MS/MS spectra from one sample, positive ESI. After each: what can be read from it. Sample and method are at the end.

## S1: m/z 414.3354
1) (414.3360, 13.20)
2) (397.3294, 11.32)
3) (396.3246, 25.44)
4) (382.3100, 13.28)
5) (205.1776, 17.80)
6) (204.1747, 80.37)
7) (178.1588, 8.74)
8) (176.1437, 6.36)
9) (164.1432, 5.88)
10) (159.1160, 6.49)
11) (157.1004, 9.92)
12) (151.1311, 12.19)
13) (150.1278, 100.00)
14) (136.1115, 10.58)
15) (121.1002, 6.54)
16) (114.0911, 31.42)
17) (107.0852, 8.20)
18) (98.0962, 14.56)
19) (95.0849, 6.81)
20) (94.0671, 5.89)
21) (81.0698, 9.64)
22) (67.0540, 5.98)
Ion C27H44NO2+, likely [M+H]+ of C27H43NO2; structure open. Likely class: Steroids and steroid derivatives. Observed at 442 s.
Ranked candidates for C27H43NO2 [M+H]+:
CC1CCC2C(C)C3C(CC4C5CC=C6CC(O)CCC6(C)C5CCC43C)[N+]2([O-])C1 (in silico), p=0.10
Rubijervine, CC1CCC2C(C)C3C(CC4C5CC=C6CC(O)CCC6(C)C5CC(O)C43C)N2C1, p=0.06
not listed, p=0.84

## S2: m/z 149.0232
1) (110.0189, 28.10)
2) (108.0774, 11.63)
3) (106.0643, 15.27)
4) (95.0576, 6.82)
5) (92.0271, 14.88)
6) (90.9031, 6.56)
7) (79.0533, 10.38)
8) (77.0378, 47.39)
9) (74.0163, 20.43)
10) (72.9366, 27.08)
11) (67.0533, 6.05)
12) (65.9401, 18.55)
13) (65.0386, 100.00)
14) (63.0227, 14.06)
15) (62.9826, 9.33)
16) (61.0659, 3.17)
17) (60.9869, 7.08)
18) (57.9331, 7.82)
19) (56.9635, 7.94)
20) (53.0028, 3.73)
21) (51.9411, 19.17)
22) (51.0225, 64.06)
The ion is C8H5O3+. Observed at 443 s.

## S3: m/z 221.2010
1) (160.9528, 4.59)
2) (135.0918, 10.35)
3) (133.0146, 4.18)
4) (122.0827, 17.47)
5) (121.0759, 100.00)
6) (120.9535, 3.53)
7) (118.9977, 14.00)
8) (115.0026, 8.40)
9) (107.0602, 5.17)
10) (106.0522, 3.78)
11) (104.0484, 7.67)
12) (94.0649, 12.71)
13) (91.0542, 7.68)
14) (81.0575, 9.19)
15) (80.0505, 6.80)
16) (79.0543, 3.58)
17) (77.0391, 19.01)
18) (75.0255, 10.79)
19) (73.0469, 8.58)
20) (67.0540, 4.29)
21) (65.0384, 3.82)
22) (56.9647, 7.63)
Ion C14H25N2+, likely [M+H]+ of C14H24N2; structure open. Observed at 457 s.

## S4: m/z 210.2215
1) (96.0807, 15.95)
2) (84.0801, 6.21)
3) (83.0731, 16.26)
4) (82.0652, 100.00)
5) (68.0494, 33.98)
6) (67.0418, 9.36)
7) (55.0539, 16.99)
Ion C14H28N+, likely [M+H]+ of C14H27N; structure open. Observed at 461 s.
Ranked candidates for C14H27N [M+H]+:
5-decyl-2,3-dihydro-1H-pyrrole, CCCCCCCCCCC1=CCCN1, p=0.19
CCCCCCCCCC1CCN=C1C (in silico), p=0.15
not listed, p=0.66

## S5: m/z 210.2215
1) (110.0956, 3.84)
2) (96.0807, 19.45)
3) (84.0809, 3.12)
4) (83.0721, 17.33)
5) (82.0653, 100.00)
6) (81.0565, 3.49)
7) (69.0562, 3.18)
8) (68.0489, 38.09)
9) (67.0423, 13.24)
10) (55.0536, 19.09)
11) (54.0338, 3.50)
Ion C14H28N+, likely [M+H]+ of C14H27N; structure open. Observed at 463 s.
Ranked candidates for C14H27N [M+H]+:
5-decyl-2,3-dihydro-1H-pyrrole, CCCCCCCCCCC1=CCCN1, p=0.19
CCCCCCCCCC1CCN=C1C (in silico), p=0.15
not listed, p=0.66

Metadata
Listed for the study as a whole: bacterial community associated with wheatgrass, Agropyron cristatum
Instrument: Agilent iFunnel 6550 Q-ToF LC/MS System
Study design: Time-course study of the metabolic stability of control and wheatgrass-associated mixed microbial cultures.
Material: mixed microbial culture
Study: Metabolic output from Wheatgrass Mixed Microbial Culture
Keywords: stability, MMC
